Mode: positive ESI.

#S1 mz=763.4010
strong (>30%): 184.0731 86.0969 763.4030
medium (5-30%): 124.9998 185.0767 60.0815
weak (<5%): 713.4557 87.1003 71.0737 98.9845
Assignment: Unassigned. Collision energy 27.5.

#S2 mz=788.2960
strong (>30%): 331.1537 [C19H23O5+] 137.0596 [C8H9O2+] 151.0753 [C9H11O2+] 343.1537 [C20H23O5+]
medium (5-30%): 85.0289 [C4H5O2+] 287.1279 [C17H19O4+] 163.0755 [C10H11O2+] 127.0390 [C6H7O3+] 189.0906 [C12H13O2+] 177.0907 [C11H13O2+] 421.1650 [C25H25O6+] 313.1439 [C19H21O4+] 81.0341 [C5H5O+] 87.0082 [C3H3O3+] 227.1062 [C15H15O2+] 255.1012 [C16H15O3+] 69.0342 [C4H5O+] 161.0595 [C10H9O2+] 355.1543 [C21H23O5+] 175.0752 [C11H11O2+] 311.1285 [C19H19O4+] 97.0287 [C5H5O2+] 109.0287 [C6H5O2+] 285.1122 [C17H17O4+] 91.0547 [C7H7+] 299.1275 [C18H19O4+] 119.0493 [C8H7O+] 543.1871 253.1215 [C17H17O2+] 195.0803 [C14H11O+] 367.1543 [C22H23O5+] 561.1998 253.0857 [C16H13O3+] 105.0184 [C3H5O4+] 439.1756 [C25H27O7+] 149.0594 [C9H9O2+]
Assignment: C35H50NO19+; most likely C35H46O19 as [M+NH4]+. No structure assigned. Class: 2-arylbenzofuran flavonoids. Collision energy 27.5.

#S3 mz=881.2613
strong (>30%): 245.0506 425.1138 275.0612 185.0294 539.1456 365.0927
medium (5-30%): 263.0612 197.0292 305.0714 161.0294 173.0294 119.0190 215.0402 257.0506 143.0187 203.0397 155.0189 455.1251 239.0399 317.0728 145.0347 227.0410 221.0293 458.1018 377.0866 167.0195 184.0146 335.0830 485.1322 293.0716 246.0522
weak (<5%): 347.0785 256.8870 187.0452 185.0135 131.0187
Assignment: Not annotated. Collision energy 27.5.

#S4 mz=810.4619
strong (>30%): 85.0289 [C4H5O2+] 95.0859 [C7H11+] 109.1014 [C8H13+] 119.0857 [C9H11+] 107.0858 [C8H11+] 145.0494
medium (5-30%): 97.0288 [C5H5O2+] 469.3309 93.0703 [C7H9+] 451.3200 433.3100 105.0701 [C8H9+] 121.1012 [C9H13+] 81.0705 [C6H9+] 127.0390 159.1166 [C12H15+] 133.1011 [C10H13+] 147.1167 [C11H15+] 69.0342 [C4H5O+] 67.0549 [C5H7+] 261.1846 145.1010 [C11H13+] 135.1168 [C10H15+] 173.1323 [C13H17+] 131.0856 [C10H11+] 247.1691 423.3252 161.1323 [C12H17+] 61.0292 [C2H5O2+] 163.0602 91.0547 [C7H7+] 79.0548 [C6H7+] 233.1534 123.1169 [C9H15+] 157.1009 [C12H13+] 81.0340 [C5H5O+]
Assignment: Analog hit: Hexopyranose, 1-O-[3-[(6-deoxyhexopyranosyl)oxy]-27-hydroxy-27,28-dioxours-12-en-28-yl]- | CC1CCC2(C(=O)OC3OC(CO)C(O)C(O)C3O)CCC3(C(=O)O)C(=CCC4C5(C)CCC(OC6OC(C)C(O)C(O)C6O)C(C)(C)C5CCC43C)C2C1C | [M+NH4]+ | delta -2.0157 | -H2. Formula C42H64O14, [M+NH4]+. The scaffold is a hypothesis. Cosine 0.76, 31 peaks. Collision energy 27.5.

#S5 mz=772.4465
strong (>30%): 291.1951 [C18H27O3+] 575.3573 [C33H51O8+] 211.1327 [C12H19O3+] 285.1694 [C15H25O5+] 365.2319 [C21H33O5+] 81.0341 [C5H5O+] 91.0547 [C7H7+] 79.0548 [C6H7+] 81.0705 [C6H9+] 557.3467 67.0550 [C5H7+] 193.1222 [C12H17O2+]
medium (5-30%): 55.0551 [C4H7+] 93.0703 [C7H9+] 105.0702 [C8H9+] 69.0706 [C5H9+] 267.1589 [C15H23O4+] 95.0496 [C6H7O+] 119.0857 [C9H11+] 83.0861 [C6H11+] 95.0860 [C7H11+] 85.0290 [C4H5O2+] 223.1328 [C13H19O3+] 477.2842 [C27H41O7+] 283.1537 [C15H23O5+] 273.1843 [C18H25O2+] 131.0855 [C10H11+] 97.1017 [C7H13+] 107.0858 [C8H11+] 133.1013 [C10H13+] 107.0495 [C7H7O+] 97.0289 [C5H5O2+] 175.1118 [C12H15O+] 57.0343 [C3H5O+] 83.0497 [C5H7O+] 147.1169 [C11H15+]
Assignment: C39H66NO14+; most likely C39H62O14 as [M+NH4]+. No structure assigned. Collision energy 27.5.

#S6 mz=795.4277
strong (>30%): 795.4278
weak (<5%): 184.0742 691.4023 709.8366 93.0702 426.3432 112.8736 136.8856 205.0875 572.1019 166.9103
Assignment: Not annotated. Collision energy 27.5.

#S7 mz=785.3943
strong (>30%): 443.2789 [C27H39O5+] 461.2892 [C27H41O6+] 91.0547 [C7H7+] 351.2316 [C24H31O2+]
medium (5-30%): 131.0855 [C10H11+] 81.0705 [C6H9+] 67.0550 [C5H7+] 61.0292 [C2H5O2+] 85.0289 [C4H5O2+] 129.0699 [C10H9+] 79.0548 [C6H7+] 105.0703 [C8H9+] 93.0704 [C7H9+] 143.0854 [C11H11+] 369.2419 [C24H33O3+] 117.0702 [C9H9+] 97.0288 [C5H5O2+] 91.0395 [C3H7O3+] 95.0860 [C7H11+] 155.0852 [C12H11+] 157.1011 [C12H13+] 119.0857 [C9H11+] 387.2531 [C24H35O4+] 145.1009 [C11H13+] 55.0550 [C4H7+] 107.0859 [C8H11+] 159.1167 [C12H15+] 141.0698 [C11H9+] 133.1009 [C10H13+] 81.0340 [C5H5O+] 333.2209 [C24H29O+] 167.0854 [C13H11+] 69.0343 [C4H5O+] 69.0705 [C5H9+] 195.1171 [C15H15+] 169.1007 [C13H13+]
Assignment: Ion formula C39H61O16+; adduct and structure open. Collision energy 27.5.

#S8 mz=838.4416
strong (>30%): 479.2998 [C27H43O7+] 461.2892 [C27H41O6+] 81.0704 [C6H9+] 269.1744 [C15H25O4+] 81.0341 [C5H5O+] 67.0550 [C5H7+] 93.0703 [C7H9+] 211.1327 [C12H19O3+]
medium (5-30%): 79.0548 [C6H7+] 285.1691 [C15H25O5+] 91.0547 [C7H7+] 193.1222 [C12H17O2+] 85.0289 [C4H5O2+] 267.1587 [C15H23O4+] 83.0861 [C6H11+] 107.0858 [C8H11+] 95.0496 [C6H7O+] 105.0701 [C8H9+] 95.0859 [C7H11+] 121.1012 [C9H13+] 83.0497 [C5H7O+] 69.0707 [C5H9+] 133.1011 [C10H13+] 119.0857 [C9H11+] 149.1324 [C11H17+] 131.0855 [C10H11+] 111.0807 [C7H11O+] 157.1010 [C12H13+] 147.1167 [C11H15+] 61.0292 [C2H5O2+] 175.1115 [C12H15O+] 480.3037 97.0651 [C6H9O+] 129.0697 [C10H9+] 97.0289 [C5H5O2+] 195.1379 [C12H19O2+]
Assignment: C39H68NO18+; most likely C39H64O18 as [M+NH4]+. No structure assigned. Collision energy 27.5.

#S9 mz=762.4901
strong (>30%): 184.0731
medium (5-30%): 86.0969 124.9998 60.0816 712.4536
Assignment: No confident match or formula. Collision energy 27.5.

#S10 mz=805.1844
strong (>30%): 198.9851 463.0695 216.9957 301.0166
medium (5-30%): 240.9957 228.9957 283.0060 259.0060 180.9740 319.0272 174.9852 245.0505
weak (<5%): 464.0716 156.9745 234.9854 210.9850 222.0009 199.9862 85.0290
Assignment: Unknown. Collision energy 27.5.

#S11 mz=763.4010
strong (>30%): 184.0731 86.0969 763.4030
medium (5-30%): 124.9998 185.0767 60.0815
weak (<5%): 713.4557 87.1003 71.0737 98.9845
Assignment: Not annotated. Collision energy 27.5.

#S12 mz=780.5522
strong (>30%): 184.0732 [C5H15NO4P+]
medium (5-30%): 86.0970 [C5H12N+] 124.9999 [C2H6O4P+] 60.0816 [C3H10N+]
weak (<5%): 71.0736 98.9846
Assignment: Fragments are those of a phosphatidylcholine. Mass fits PC 36:5, C44H78NO8P, as [M+H]+. Only the total of carbons and double bonds is known. Collision energy 27.5.

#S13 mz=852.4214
strong (>30%): 493.2792 [C27H41O8+] 81.0341 [C5H5O+] 283.1538 [C15H23O5+] 211.1327 [C12H19O3+]
medium (5-30%): 285.1693 [C15H25O5+] 91.0547 [C7H7+] 193.1223 [C12H17O2+] 81.0705 [C6H9+] 85.0290 [C4H5O2+] 93.0703 [C7H9+] 79.0548 [C6H7+] 83.0861 [C6H11+] 67.0550 [C5H7+] 95.0496 [C6H7O+] 475.2687 [C27H39O7+] 105.0702 [C8H9+] 119.0857 [C9H11+] 163.1116 [C11H15O+] 83.0498 [C5H7O+] 107.0860 [C8H11+] 145.1011 [C11H13+] 267.1590 [C15H23O4+] 131.0853 [C10H11+] 121.1014 [C9H13+] 61.0292 [C2H5O2+] 175.1115 [C12H15O+] 107.0494 [C7H7O+] 147.1167 [C11H15+] 157.1012 [C12H13+] 95.0860 [C7H11+] 133.1010 [C10H13+] 111.0808 [C7H11O+] 129.0699 [C10H9+] 135.1169 [C10H15+] 97.0288 [C5H5O2+] 494.2826
Assignment: C39H66NO19+; most likely C39H62O19 as [M+NH4]+. No structure assigned. Collision energy 27.5.

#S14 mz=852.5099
strong (>30%): 291.1950 [C18H27O3+] 365.2319 [C21H33O5+] 655.4195 [C39H59O8+]
medium (5-30%): 69.0706 [C5H9+] 67.0550 [C5H7+] 79.0548 [C6H7+] 81.0704 [C6H9+] 223.1328 [C13H19O3+] 93.0703 [C7H9+] 91.0548 [C7H7+] 273.1846 [C18H25O2+] 97.0288 [C5H5O2+] 105.0701 [C8H9+] 97.1016 [C7H13+] 107.0859 [C8H11+] 119.0858 [C9H11+] 125.0962 [C8H13O+] 83.0861 [C6H11+] 95.0859 [C7H11+] 69.0342 [C4H5O+] 81.0341 [C5H5O+] 131.0855 [C10H11+] 95.0496 [C6H7O+] 107.0495 [C7H7O+] 117.0700 [C9H9+]
weak (<5%): 109.1014 [C8H13+] 227.1273 [C12H19O4+] 121.1012 [C9H13+] 145.1010 [C11H13+] 147.0804 [C10H11O+] 189.1122 123.0805 133.1012 147.1167 129.0700 135.0803
Assignment: C45H74NO14+; most likely C45H70O14 as [M+NH4]+. No structure assigned. Collision energy 27.5.

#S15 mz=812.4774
strong (>30%): 85.0290 [C4H5O2+] 145.0494 [C6H9O4+]
medium (5-30%): 127.0389 [C6H7O3+] 95.0859 [C7H11+] 97.0288 [C5H5O2+] 471.3471 [C30H47O4+] 69.0342 [C4H5O+] 109.1014 [C8H13+] 119.0857 [C9H11+] 435.3252 [C30H43O2+] 453.3351 [C30H45O3+] 121.1014 [C9H13+] 81.0705 [C6H9+] 107.0857 [C8H11+] 161.1324 [C12H17+] 93.0703 [C7H9+] 133.1012 [C10H13+] 163.0601 [C6H11O5+] 235.1693 [C15H23O2+] 105.0701 [C8H9+] 343.2639 [C23H35O2+] 147.1162 [C11H15+] 61.0293 [C2H5O2+] 81.0342 [C5H5O+] 135.1165 [C10H15+] 109.0289 [C6H5O2+] 67.0549 [C5H7+] 425.3409 [C29H45O2+] 221.1534 [C14H21O2+] 79.0548 [C6H7+] 91.0547 [C7H7+] 123.1173 [C9H15+] 249.1846 [C16H25O2+] 247.1689 [C16H23O2+] 184.0725 159.1169 [C12H15+]
Assignment: C42H70NO14+; most likely C42H66O14 as [M+NH4]+. No structure assigned. Collision energy 27.5.

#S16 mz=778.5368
strong (>30%): 184.0732 [C5H15NO4P+] 86.0970 [C5H12N+]
medium (5-30%): 124.9999 [C2H6O4P+] 60.0816 [C3H10N+]
weak (<5%): 71.0736 98.9845
Assignment: Fragments are those of a phosphatidylcholine. Mass fits PC 36:6, C44H76NO8P, as [M+H]+. Collision energy 27.5.

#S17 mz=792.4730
strong (>30%): 479.2999 [C27H43O7+] 81.0705 [C6H9+] 81.0341 [C5H5O+] 67.0550 [C5H7+] 285.1694 [C15H25O5+] 91.0548 [C7H7+] 211.1328 [C12H19O3+] 93.0704 [C7H9+] 79.0549 [C6H7+] 559.3627 193.1223 [C12H17O2+] 105.0703 [C8H9+] 275.2002 [C18H27O2+] 119.0857 [C9H11+] 83.0862 [C6H11+] 269.1743 [C15H25O4+] 461.2897 95.0496 [C6H7O+] 107.0858 [C8H11+] 349.2370 [C21H33O4+] 267.1591 [C15H23O4+] 69.0706 [C5H9+]
medium (5-30%): 85.0290 [C4H5O2+] 95.0860 [C7H11+] 147.1169 [C11H15+] 133.1012 [C10H13+] 541.3534 55.0551 [C4H7+] 131.0855 [C10H11+] 121.1014 [C9H13+] 577.3741 157.1015 [C12H13+] 175.1118 [C12H15O+] 111.0808 [C7H11O+] 83.0498 [C5H7O+] 129.0699 [C10H9+]
Assignment: C39H70NO15+; most likely C39H66O15 as [M+NH4]+. No structure assigned. Collision energy 27.5.

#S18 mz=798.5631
strong (>30%): 184.0732 [C5H15NO4P+]
medium (5-30%): 86.0970 [C5H12N+] 124.9999 [C2H6O4P+] 60.0816 [C3H10N+]
weak (<5%): 780.5514 98.9845 71.0736
Assignment: Lipid PC 36:4;O (C44H80NO9P, [M+H]+); chains and positions are not fixed. Collision energy 27.5.

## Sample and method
Study organism: Kadsura longipedunculata
Acquired on: Q Exactive
Study: Reference metabolome of Kadsura longipedunculata, several tissues, redundant spectra removed
